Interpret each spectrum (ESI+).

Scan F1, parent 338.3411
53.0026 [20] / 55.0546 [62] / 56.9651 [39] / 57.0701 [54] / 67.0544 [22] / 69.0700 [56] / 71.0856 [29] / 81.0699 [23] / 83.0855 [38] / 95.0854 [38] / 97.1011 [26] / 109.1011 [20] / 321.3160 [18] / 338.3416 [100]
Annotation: Tentative: FA 22:1 amide (C22H43NO, [M+H]+). (fatty acid amide). tR 11.4 min.
Peaks: 55.0546 C4H7+ | 57.0701 C4H9+ | 67.0544 C5H7+ | 69.0700 C5H9+ | 71.0856 C5H11+ | 81.0699 C6H9+ | 83.0855 C6H11+ | 95.0854 C7H11+ | 97.1011 C7H13+ | 109.1011 C8H13+ | 338.3416 precursor

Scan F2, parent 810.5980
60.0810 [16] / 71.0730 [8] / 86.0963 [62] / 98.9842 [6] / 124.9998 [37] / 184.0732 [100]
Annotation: Lipid: PC 38:4 (C46H84NO8P, [M+H]+). Sum composition; the individual chains are not resolved. tR 11.3 min.
Peaks: 60.0810 C3H10N+ | 86.0963 C5H12N+ | 98.9842 H4O4P+ | 124.9998 C2H6O4P+ | 184.0732 C5H15NO4P+

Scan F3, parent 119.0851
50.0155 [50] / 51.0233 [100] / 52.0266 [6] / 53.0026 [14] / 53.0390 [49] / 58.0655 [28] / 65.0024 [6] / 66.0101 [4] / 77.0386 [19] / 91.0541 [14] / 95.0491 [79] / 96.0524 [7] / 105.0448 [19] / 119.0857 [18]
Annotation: Composition C9H11+; not identified further. Confidence 0.98. tR 11.4 min.
Peaks: 50.0155 C4H2+• | 51.0233 C4H3+ (loss of C5H8) | 53.0390 C4H5+ (loss of C5H6) | 77.0386 C6H5+ (loss of C3H6) | 91.0541 C7H7+ (loss of C2H4) | 119.0857 precursor

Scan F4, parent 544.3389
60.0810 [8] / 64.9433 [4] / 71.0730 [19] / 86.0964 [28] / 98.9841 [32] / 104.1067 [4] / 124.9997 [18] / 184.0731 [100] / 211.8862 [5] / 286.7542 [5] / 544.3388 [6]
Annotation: lysophosphatidylcholine; LPC 20:4; C28H50NO7P; [M+H]+. The chain is known only by its carbons and double bonds. tR 11.5 min.
Peaks: 60.0810 C3H10N+ | 86.0964 C5H12N+ | 98.9841 H4O4P+ | 104.1067 C5H14NO+ | 124.9997 C2H6O4P+ | 184.0731 C5H15NO4P+ | 544.3388 precursor

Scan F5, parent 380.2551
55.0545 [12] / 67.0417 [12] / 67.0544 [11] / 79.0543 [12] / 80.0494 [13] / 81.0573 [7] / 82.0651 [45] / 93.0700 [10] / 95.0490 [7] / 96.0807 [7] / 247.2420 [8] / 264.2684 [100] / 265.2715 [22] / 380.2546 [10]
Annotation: C18H38NO5P, [M+H]+: SPBP 18:1;O2 or an isomer (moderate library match). Compound class: sphingoid base phosphate. tR 11.3 min.
Peaks: 67.0544 C5H7+ | 79.0543 C6H7+ | 82.0651 C5H8N+ | 93.0700 C7H9+ | 96.0807 C6H10N+ | 380.2546 precursor

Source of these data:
Organism or sample type: Homo sapiens
MS platform: Q Exactive
Material: plasma
Clinical group: first episode psychosis
Data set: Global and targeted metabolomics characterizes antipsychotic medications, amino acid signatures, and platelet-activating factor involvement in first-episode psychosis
